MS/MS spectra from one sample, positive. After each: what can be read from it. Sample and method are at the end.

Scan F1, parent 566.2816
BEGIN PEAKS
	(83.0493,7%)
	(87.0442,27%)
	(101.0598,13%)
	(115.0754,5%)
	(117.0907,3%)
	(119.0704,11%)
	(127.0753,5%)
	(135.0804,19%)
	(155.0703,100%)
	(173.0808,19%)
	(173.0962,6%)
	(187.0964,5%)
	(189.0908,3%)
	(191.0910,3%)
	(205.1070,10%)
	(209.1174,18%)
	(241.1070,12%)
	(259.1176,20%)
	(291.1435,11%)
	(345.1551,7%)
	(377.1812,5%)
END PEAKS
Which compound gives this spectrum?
Ion C25H44NO13+, likely [M+NH4]+ of C25H40O13; structure open. Likely class: Carboxylic acids and derivatives. Retention 9.3 min.
Annotated peaks: 377.1812: C17H29O9+ loss of C8H15NO4 | 345.1551: C16H25O8+ | 291.1435: C13H23O7+ | 259.1176: C12H19O6+ | 241.1070: C12H17O5+ | 209.1174: C12H17O3+ | 205.1070: C9H17O5+ | 187.0964: C9H15O4+ | 173.0962: C12H13O+ | 173.0808: C8H13O4+ | 155.0703: C8H11O3+ | 135.0804: C9H11O+ | 127.0753: C7H11O2+ | 119.0704: C5H11O3+ | 115.0754: C6H11O2+ | 101.0598: C5H9O2+ | 87.0442: C4H7O2+ | 83.0493: C5H7O+
Possible structures for C25H40O13 [M+NH4]+ (probability): 0.16 COC(=O)CC(C)OC(=O)CC(C)OC(=O)CC(C)OC(=O)CC(C)OC(=O)CC(C)OC(=O)CC(C)O (in silico) | 0.84 something else

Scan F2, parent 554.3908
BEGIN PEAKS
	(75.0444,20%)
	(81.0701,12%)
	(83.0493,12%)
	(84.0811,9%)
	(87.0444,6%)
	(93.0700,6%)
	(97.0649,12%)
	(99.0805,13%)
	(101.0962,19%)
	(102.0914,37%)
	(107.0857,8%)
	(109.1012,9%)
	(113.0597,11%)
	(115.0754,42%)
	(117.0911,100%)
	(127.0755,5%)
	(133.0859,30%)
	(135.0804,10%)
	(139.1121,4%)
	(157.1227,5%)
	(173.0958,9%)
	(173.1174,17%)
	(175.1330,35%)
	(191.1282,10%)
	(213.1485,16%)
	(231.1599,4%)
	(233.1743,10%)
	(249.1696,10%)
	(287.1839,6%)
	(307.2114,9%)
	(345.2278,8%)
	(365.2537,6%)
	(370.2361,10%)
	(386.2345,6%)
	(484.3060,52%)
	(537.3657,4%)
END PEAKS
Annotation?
Ion formula C27H56NO10+; adduct and structure open. Retention 9.3 min.
Annotated peaks: 537.3657: C27H53O10+ loss of NH3 | 365.2537: C18H37O7+ loss of C9H19NO3 | 307.2114: C15H31O6+ | 249.1696: C12H25O5+ | 233.1743: C12H25O4+ | 213.1485: C12H21O3+ | 191.1282: C9H19O4+ | 175.1330: C9H19O3+ | 173.1174: C9H17O3+ | 173.0958: C12H13O+ | 157.1227: C9H17O2+ | 135.0804: C9H11O+ | 133.0859: C6H13O3+ | 127.0755: C7H11O2+ | 117.0911: C6H13O2+ | 115.0754: C6H11O2+ | 113.0597: C6H9O2+ | 109.1012: C8H13+ | 107.0857: C8H11+ | 101.0962: C6H13O+ | 99.0805: C6H11O+ | 97.0649: C6H9O+ | 93.0700: C7H9+ | 87.0444: C4H7O2+ | 83.0493: C5H7O+ | 81.0701: C6H9+ | 75.0444: C3H7O2+

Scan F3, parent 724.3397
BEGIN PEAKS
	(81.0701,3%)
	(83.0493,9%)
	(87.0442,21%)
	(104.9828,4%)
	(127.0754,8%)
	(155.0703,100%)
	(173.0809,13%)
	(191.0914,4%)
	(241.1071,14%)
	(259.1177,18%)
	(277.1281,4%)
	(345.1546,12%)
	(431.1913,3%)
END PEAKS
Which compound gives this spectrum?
Ion C32H54NO17+, likely [M+NH4]+ of C32H50O17; structure open. Likely class: Carboxylic acids and derivatives. Retention 9.4 min.
Annotated peaks: 345.1546: C16H25O8+ | 259.1177: C12H19O6+ | 241.1071: C12H17O5+ | 191.0914: C8H15O5+ | 173.0809: C8H13O4+ | 155.0703: C8H11O3+ | 127.0754: C7H11O2+ | 104.9828: C2HO5+ | 87.0442: C4H7O2+ | 83.0493: C5H7O+
Possible structures for C32H50O17 [M+NH4]+ (probability): 0.24 CC(O)CC(=O)OC(C)CC(=O)OC(C)CC(=O)OC(C)CC(=O)OC(C)CC(=O)OC(C)CC(=O)OC(C)CC(=O)OC(C)CC(=O)O (in silico) | 0.76 something else

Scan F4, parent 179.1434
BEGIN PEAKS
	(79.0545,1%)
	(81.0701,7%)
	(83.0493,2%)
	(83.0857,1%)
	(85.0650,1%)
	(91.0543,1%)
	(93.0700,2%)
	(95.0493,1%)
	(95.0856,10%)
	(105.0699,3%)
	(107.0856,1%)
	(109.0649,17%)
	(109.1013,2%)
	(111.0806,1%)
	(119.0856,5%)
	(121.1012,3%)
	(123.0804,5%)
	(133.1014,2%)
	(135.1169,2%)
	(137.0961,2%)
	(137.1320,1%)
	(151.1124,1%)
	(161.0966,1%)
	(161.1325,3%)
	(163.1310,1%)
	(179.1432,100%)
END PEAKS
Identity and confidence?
Ion formula C12H19O+; adduct and structure open. Retention 9.5 min.
Annotated peaks: 179.1432: C12H19O+ precursor | 161.1325: C12H17+ loss of H2O | 137.0961: C9H13O+ loss of C3H6 | 135.1169: C10H15+ loss of C2H4O | 133.1014: C10H13+ loss of C2H6O | 123.0804: C8H11O+ loss of C4H8 | 121.1012: C9H13+ loss of C3H6O | 119.0856: C9H11+ loss of C3H8O | 109.1013: C8H13+ loss of C4H6O | 109.0649: C7H9O+ loss of C5H10 | 107.0856: C8H11+ loss of C4H8O | 105.0699: C8H9+ loss of C4H10O | 95.0856: C7H11+ loss of C5H8O | 93.0700: C7H9+ loss of C5H10O | 91.0543: C7H7+ loss of C5H12O | 83.0857: C6H11+ loss of C6H8O | 83.0493: C5H7O+ loss of C7H12 | 81.0701: C6H9+ loss of C6H10O | 79.0545: C6H7+ loss of C6H12O

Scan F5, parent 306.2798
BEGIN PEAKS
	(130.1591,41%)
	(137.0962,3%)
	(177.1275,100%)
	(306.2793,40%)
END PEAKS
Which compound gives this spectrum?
Ion C20H36NO+, likely [M+H]+ of C20H35NO; structure open. Retention 9.5 min.
Annotated peaks: 306.2793: C20H36NO+ precursor | 177.1275: C12H17O+ loss of C8H19N | 130.1591: C8H20N+ loss of C12H16O
Possible structures for C20H35NO [M+H]+ (probability): 0.34 2-tert-butyl-6-[(dibutylamino)methyl]-4-methylphenol, CCCCN(CCCC)Cc1cc(C)cc(C(C)(C)C)c1O | 0.04 2-tert-butyl-4-[(dibutylamino)methyl]-6-methylphenol, CCCCN(CCCC)Cc1cc(C)c(O)c(C(C)(C)C)c1 | 0.62 something else

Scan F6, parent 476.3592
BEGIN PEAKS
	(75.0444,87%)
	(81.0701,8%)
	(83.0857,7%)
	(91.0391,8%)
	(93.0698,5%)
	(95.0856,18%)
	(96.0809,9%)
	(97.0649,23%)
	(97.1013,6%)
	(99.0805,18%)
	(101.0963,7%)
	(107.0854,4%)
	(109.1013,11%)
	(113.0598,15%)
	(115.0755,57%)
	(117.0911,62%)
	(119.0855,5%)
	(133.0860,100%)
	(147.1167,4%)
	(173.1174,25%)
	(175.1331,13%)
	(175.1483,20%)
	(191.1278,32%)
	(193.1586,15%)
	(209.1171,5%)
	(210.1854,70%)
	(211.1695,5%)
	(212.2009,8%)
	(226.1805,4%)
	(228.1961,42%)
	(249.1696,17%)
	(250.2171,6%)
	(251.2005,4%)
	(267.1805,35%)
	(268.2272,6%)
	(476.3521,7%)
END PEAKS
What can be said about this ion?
Ion formula C25H50NO7+; adduct and structure open. Retention 9.5 min.
Annotated peaks: 268.2272: C16H30NO2+ | 267.1805: C12H27O6+ | 251.2005: C16H27O2+ | 250.2171: C16H28NO+ | 249.1696: C12H25O5+ | 228.1961: C13H26NO2+ | 226.1805: C13H24NO2+ | 212.2009: C13H26NO+ | 211.1695: C13H23O2+ | 210.1854: C13H24NO+ | 209.1171: C12H17O3+ | 193.1586: C13H21O+ | 191.1278: C9H19O4+ | 175.1483: C13H19+ | 175.1331: C9H19O3+ | 173.1174: C9H17O3+ | 147.1167: C11H15+ | 119.0855: C9H11+ | 117.0911: C6H13O2+ | 115.0755: C6H11O2+ | 113.0598: C6H9O2+ | 109.1013: C8H13+ | 107.0854: C8H11+ | 101.0963: C6H13O+ | 99.0805: C6H11O+ | 97.1013: C7H13+ | 97.0649: C6H9O+ | 96.0809: C6H10N+ | 95.0856: C7H11+ | 93.0698: C7H9+ | 91.0391: C3H7O3+ | 83.0857: C6H11+ | 81.0701: C6H9+ | 75.0444: C3H7O2+

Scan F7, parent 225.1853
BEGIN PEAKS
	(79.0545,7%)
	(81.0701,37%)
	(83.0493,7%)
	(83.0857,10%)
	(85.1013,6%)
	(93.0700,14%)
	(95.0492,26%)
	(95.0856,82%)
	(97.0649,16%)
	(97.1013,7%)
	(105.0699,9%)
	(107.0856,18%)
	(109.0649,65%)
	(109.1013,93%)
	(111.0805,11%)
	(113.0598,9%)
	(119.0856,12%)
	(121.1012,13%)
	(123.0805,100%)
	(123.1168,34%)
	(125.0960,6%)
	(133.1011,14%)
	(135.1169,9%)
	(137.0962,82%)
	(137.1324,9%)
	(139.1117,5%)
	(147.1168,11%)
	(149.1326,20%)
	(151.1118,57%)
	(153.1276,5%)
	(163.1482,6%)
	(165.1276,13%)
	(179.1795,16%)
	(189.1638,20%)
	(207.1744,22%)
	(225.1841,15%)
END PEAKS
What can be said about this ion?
Ion formula C14H25O2+; adduct and structure open. Retention 9.6 min.
Annotated peaks: 225.1841: C14H25O2+ precursor | 207.1744: C14H23O+ loss of H2O | 189.1638: C14H21+ loss of 2 H2O | 179.1795: C13H23+ loss of CH2O2 | 165.1276: C11H17O+ loss of C3H8O | 163.1482: C12H19+ loss of C2H6O2 | 153.1276: C10H17O+ loss of C4H8O | 151.1118: C10H15O+ loss of C4H10O | 149.1326: C11H17+ loss of C3H8O2 | 147.1168: C11H15+ loss of C3H10O2 | 139.1117: C9H15O+ loss of C5H10O | 137.1324: C10H17+ loss of C4H8O2 | 137.0962: C9H13O+ loss of C5H12O | 135.1169: C10H15+ loss of C4H10O2 | 125.0960: C8H13O+ loss of C6H12O | 123.1168: C9H15+ loss of C5H10O2 | 123.0805: C8H11O+ loss of C6H14O | 121.1012: C9H13+ loss of C5H12O2 | 119.0856: C9H11+ loss of C5H14O2 | 113.0598: C6H9O2+ loss of C8H16 | 111.0805: C7H11O+ loss of C7H14O | 109.1013: C8H13+ loss of C6H12O2 | 109.0649: C7H9O+ loss of C7H16O | 107.0856: C8H11+ loss of C6H14O2 | 105.0699: C8H9+ loss of C6H16O2 | 97.1013: C7H13+ loss of C7H12O2 | 97.0649: C6H9O+ loss of C8H16O | 95.0856: C7H11+ loss of C7H14O2 | 95.0492: C6H7O+ loss of C8H18O | 93.0700: C7H9+ loss of C7H16O2 | 85.1013: C6H13+ loss of C8H12O2 | 83.0857: C6H11+ loss of C8H14O2 | 83.0493: C5H7O+ loss of C9H18O | 81.0701: C6H9+ loss of C8H16O2 | 79.0545: C6H7+ loss of C8H18O2

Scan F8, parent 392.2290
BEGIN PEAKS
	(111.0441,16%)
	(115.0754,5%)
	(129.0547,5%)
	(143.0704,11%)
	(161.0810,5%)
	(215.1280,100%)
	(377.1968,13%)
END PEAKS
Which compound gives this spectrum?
Ion C18H34NO8+, likely [M+NH4]+ of C18H30O8; structure open. Retention 9.6 min.
Annotated peaks: 215.1280: C11H19O4+ loss of C7H15NO4 | 161.0810: C7H13O4+ | 143.0704: C7H11O3+ | 129.0547: C6H9O3+ | 115.0754: C6H11O2+ | 111.0441: C6H7O2+

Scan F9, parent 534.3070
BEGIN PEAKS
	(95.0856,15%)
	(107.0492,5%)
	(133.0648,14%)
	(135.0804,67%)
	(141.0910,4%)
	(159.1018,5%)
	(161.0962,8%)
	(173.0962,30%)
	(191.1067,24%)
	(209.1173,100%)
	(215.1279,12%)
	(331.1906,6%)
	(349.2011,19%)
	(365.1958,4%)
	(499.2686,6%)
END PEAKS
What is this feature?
Ion C29H44NO8+, likely [M+NH4]+ of C29H40O8; structure open. Likely class: Benzene and substituted derivatives. Retention 9.6 min.
Annotated peaks: 499.2686: C29H39O7+ loss of H2O + NH3 | 365.1958: C20H29O6+ loss of C9H15NO2 | 349.2011: C20H29O5+ loss of C9H15NO3 | 331.1906: C20H27O4+ | 215.1279: C11H19O4+ | 209.1173: C12H17O3+ | 191.1067: C12H15O2+ | 173.0962: C12H13O+ | 161.0962: C11H13O+ | 159.1018: C8H15O3+ | 141.0910: C8H13O2+ | 135.0804: C9H11O+ | 133.0648: C9H9O+ | 107.0492: C7H7O+ | 95.0856: C7H11+

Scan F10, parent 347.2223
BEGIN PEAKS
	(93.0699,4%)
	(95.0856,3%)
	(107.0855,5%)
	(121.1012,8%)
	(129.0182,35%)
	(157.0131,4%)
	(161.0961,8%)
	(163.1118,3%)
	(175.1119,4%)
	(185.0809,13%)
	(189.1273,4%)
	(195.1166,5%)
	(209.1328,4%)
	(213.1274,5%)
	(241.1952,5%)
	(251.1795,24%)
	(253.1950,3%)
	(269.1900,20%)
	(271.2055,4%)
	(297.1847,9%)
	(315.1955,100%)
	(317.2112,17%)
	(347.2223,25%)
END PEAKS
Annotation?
Ion C21H31O4+, likely [M+H]+ of C21H30O4; structure open. Retention 9.6 min.
Annotated peaks: 347.2223: C21H31O4+ precursor | 317.2112: C20H29O3+ loss of CH2O | 315.1955: C20H27O3+ loss of CH4O | 297.1847: C20H25O2+ loss of CH6O2 | 269.1900: C19H25O+ loss of C2H6O3 | 251.1795: C19H23+ loss of C2H8O4 | 241.1952: C18H25+ loss of C3H6O4 | 213.1274: C15H17O+ loss of C6H14O3 | 189.1273: C13H17O+ loss of C8H14O3 | 185.0809: C9H13O4+ loss of C12H18 | 161.0961: C11H13O+ loss of C10H18O3 | 129.0182: C5H5O4+ | 121.1012: C9H13+ | 107.0855: C8H11+

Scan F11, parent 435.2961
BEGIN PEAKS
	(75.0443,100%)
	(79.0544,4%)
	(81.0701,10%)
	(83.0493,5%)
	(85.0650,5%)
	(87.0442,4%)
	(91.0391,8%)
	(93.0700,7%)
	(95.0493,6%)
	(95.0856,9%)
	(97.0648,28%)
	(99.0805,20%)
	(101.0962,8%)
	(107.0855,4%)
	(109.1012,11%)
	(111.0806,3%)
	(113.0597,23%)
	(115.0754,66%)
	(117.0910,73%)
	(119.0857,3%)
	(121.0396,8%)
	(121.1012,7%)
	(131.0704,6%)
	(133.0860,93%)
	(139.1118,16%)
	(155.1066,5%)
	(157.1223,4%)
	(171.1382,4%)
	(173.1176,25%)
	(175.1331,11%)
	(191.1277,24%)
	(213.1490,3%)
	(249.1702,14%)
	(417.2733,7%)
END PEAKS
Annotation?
Ion formula C22H43O8+; adduct and structure open. Another ion of the same compound would help confirm this. Retention 9.7 min.
Annotated peaks: 249.1702: C12H25O5+ loss of C10H18O3 | 191.1277: C9H19O4+ | 175.1331: C9H19O3+ | 173.1176: C9H17O3+ | 171.1382: C10H19O2+ | 155.1066: C9H15O2+ | 139.1118: C9H15O+ | 133.0860: C6H13O3+ | 131.0704: C6H11O3+ | 121.1012: C9H13+ | 117.0910: C6H13O2+ | 115.0754: C6H11O2+ | 113.0597: C6H9O2+ | 109.1012: C8H13+ | 101.0962: C6H13O+ | 99.0805: C6H11O+ | 97.0648: C6H9O+ | 95.0856: C7H11+ | 95.0493: C6H7O+ | 93.0700: C7H9+ | 91.0391: C3H7O3+ | 87.0442: C4H7O2+ | 85.0650: C5H9O+ | 83.0493: C5H7O+ | 81.0701: C6H9+ | 75.0443: C3H7O2+

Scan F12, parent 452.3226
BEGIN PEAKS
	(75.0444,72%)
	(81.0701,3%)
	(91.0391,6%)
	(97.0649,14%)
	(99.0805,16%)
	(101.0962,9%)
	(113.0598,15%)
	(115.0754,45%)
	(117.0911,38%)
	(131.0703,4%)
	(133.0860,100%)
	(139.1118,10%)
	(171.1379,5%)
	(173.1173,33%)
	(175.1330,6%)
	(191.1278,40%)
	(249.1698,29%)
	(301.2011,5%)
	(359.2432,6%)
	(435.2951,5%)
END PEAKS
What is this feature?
Ion C22H46NO8+, likely [M+NH4]+ of C22H42O8; structure open. Retention 9.7 min.
Annotated peaks: 435.2951: C22H43O8+ loss of NH3 | 359.2432: C19H35O6+ loss of C3H11NO2 | 249.1698: C12H25O5+ | 191.1278: C9H19O4+ | 175.1330: C9H19O3+ | 173.1173: C9H17O3+ | 171.1379: C10H19O2+ | 139.1118: C9H15O+ | 133.0860: C6H13O3+ | 131.0703: C6H11O3+ | 117.0911: C6H13O2+ | 115.0754: C6H11O2+ | 113.0598: C6H9O2+ | 101.0962: C6H13O+ | 99.0805: C6H11O+ | 97.0649: C6H9O+ | 91.0391: C3H7O3+ | 75.0444: C3H7O2+

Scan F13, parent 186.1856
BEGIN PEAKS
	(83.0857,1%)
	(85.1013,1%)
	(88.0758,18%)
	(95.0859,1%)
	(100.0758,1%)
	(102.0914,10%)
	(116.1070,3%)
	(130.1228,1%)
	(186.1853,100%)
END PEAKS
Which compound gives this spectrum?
Ion formula C11H24NO+; adduct and structure open. Retention 9.7 min.
Annotated peaks: 186.1853: C11H24NO+ precursor | 130.1228: C7H16NO+ loss of C4H8 | 116.1070: C6H14NO+ loss of C5H10 | 102.0914: C5H12NO+ loss of C6H12 | 100.0758: C5H10NO+ loss of C6H14 | 95.0859: C7H11+ loss of C4H13NO | 88.0758: C4H10NO+ loss of C7H14 | 85.1013: C6H13+ loss of C5H11NO | 83.0857: C6H11+ loss of C5H13NO

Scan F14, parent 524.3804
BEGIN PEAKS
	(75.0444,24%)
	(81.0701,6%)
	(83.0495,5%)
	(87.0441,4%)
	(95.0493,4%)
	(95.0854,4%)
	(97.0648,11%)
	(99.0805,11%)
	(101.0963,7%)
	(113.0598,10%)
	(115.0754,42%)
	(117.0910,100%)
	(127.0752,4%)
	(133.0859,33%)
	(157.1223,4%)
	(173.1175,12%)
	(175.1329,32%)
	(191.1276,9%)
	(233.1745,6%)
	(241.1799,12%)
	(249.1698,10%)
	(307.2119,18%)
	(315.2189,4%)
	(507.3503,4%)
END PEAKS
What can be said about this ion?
Ion C26H54NO9+, likely [M+NH4]+ of C26H50O9; structure open. Retention 9.7 min.
Annotated peaks: 307.2119: C15H31O6+ | 249.1698: C12H25O5+ | 241.1799: C14H25O3+ | 233.1745: C12H25O4+ | 191.1276: C9H19O4+ | 175.1329: C9H19O3+ | 173.1175: C9H17O3+ | 157.1223: C9H17O2+ | 133.0859: C6H13O3+ | 117.0910: C6H13O2+ | 115.0754: C6H11O2+ | 113.0598: C6H9O2+ | 101.0963: C6H13O+ | 99.0805: C6H11O+ | 97.0648: C6H9O+ | 83.0495: C5H7O+ | 81.0701: C6H9+ | 75.0444: C3H7O2+

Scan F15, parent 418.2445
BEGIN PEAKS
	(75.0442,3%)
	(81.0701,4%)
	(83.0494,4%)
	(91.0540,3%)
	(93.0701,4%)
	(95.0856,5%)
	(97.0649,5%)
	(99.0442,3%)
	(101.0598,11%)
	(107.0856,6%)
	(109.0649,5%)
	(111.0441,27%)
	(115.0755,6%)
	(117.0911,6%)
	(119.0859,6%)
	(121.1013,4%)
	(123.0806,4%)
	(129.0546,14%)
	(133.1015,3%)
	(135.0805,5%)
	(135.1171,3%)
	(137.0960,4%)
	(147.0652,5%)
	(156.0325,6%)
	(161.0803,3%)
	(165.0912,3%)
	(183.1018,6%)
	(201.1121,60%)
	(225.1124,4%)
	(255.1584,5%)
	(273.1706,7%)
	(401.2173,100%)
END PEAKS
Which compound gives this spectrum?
Ion formula C20H36NO8+; adduct and structure open. Retention 9.8 min.
Annotated peaks: 401.2173: C20H33O8+ loss of NH3 | 273.1706: C14H25O5+ loss of C6H11NO3 | 255.1584: C14H23O4+ loss of C6H13NO4 | 201.1121: C10H17O4+ | 183.1018: C10H15O3+ | 147.0652: C6H11O4+ | 137.0960: C9H13O+ | 135.0805: C9H11O+ | 129.0546: C6H9O3+ | 119.0859: C9H11+ | 117.0911: C6H13O2+ | 115.0755: C6H11O2+ | 111.0441: C6H7O2+ | 109.0649: C7H9O+ | 107.0856: C8H11+ | 101.0598: C5H9O2+ | 97.0649: C6H9O+ | 95.0856: C7H11+ | 83.0494: C5H7O+

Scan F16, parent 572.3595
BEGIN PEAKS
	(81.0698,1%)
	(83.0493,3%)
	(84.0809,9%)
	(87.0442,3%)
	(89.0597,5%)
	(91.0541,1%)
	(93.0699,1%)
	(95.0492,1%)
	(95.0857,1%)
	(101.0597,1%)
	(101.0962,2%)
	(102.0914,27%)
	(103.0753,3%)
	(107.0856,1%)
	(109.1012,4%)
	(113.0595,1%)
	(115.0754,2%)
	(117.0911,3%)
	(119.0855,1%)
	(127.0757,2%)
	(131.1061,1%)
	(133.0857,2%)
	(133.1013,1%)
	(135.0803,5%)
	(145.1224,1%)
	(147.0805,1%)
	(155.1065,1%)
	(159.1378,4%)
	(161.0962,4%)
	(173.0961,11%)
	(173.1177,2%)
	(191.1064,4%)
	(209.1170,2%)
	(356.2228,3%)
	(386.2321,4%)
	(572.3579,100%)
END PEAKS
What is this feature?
Best ion formula, uncertain: C33H50NO7+. Retention 9.8 min.
Annotated peaks: 572.3579: C33H50NO7+ precursor | 386.2321: C23H32NO4+ loss of C10H18O3 | 356.2228: C22H30NO3+ | 209.1170: C12H17O3+ | 191.1064: C12H15O2+ | 173.1177: C9H17O3+ | 173.0961: C12H13O+ | 161.0962: C11H13O+ | 159.1378: C9H19O2+ | 155.1065: C9H15O2+ | 147.0805: C10H11O+ | 135.0803: C9H11O+ | 133.1013: C10H13+ | 131.1061: C7H15O2+ | 127.0757: C7H11O2+ | 119.0855: C9H11+ | 117.0911: C6H13O2+ | 115.0754: C6H11O2+ | 113.0595: C6H9O2+ | 109.1012: C8H13+ | 107.0856: C8H11+ | 103.0753: C5H11O2+ | 102.0914: C5H12NO+ | 101.0962: C6H13O+ | 101.0597: C5H9O2+ | 95.0857: C7H11+ | 93.0699: C7H9+ | 91.0541: C7H7+ | 87.0442: C4H7O2+ | 84.0809: C5H10N+ | 83.0493: C5H7O+ | 81.0698: C6H9+

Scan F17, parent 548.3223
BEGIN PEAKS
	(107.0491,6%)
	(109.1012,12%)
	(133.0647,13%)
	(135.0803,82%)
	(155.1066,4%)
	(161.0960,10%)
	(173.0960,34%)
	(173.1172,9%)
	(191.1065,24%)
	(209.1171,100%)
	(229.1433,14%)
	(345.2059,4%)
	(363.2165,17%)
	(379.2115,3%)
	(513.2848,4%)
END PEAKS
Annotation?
Ion C30H46NO8+, likely [M+NH4]+ of C30H42O8; structure open. Retention 9.8 min.
Annotated peaks: 363.2165: C21H31O5+ loss of C9H15NO3 | 345.2059: C21H29O4+ | 229.1433: C12H21O4+ | 209.1171: C12H17O3+ | 191.1065: C12H15O2+ | 173.1172: C9H17O3+ | 173.0960: C12H13O+ | 161.0960: C11H13O+ | 135.0803: C9H11O+ | 133.0647: C9H9O+ | 109.1012: C8H13+ | 107.0491: C7H7O+

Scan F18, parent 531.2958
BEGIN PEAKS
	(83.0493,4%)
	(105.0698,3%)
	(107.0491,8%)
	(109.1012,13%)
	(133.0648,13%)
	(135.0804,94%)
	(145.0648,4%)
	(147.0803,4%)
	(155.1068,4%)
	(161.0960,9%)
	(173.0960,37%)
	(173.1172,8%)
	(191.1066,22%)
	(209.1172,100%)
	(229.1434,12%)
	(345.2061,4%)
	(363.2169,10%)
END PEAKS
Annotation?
Ion formula C30H43O8+; adduct and structure open. Likely class: Benzene and substituted derivatives. Retention 9.8 min.
Annotated peaks: 363.2169: C21H31O5+ loss of C9H12O3 | 229.1434: C12H21O4+ | 209.1172: C12H17O3+ | 191.1066: C12H15O2+ | 173.1172: C9H17O3+ | 173.0960: C12H13O+ | 161.0960: C11H13O+ | 135.0804: C9H11O+ | 133.0648: C9H9O+ | 109.1012: C8H13+ | 107.0491: C7H7O+

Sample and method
Source given for the study: environmental samples
Mass spectrometer: Q Exactive
Preparation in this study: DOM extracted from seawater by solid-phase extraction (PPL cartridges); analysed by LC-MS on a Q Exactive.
Setting: coral reef
Material: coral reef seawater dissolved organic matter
Method: Q Exactive LC-MS
Extract: solid-phase extraction (PPL)
Data set: DOM - Curacao Coral Reef
Keywords: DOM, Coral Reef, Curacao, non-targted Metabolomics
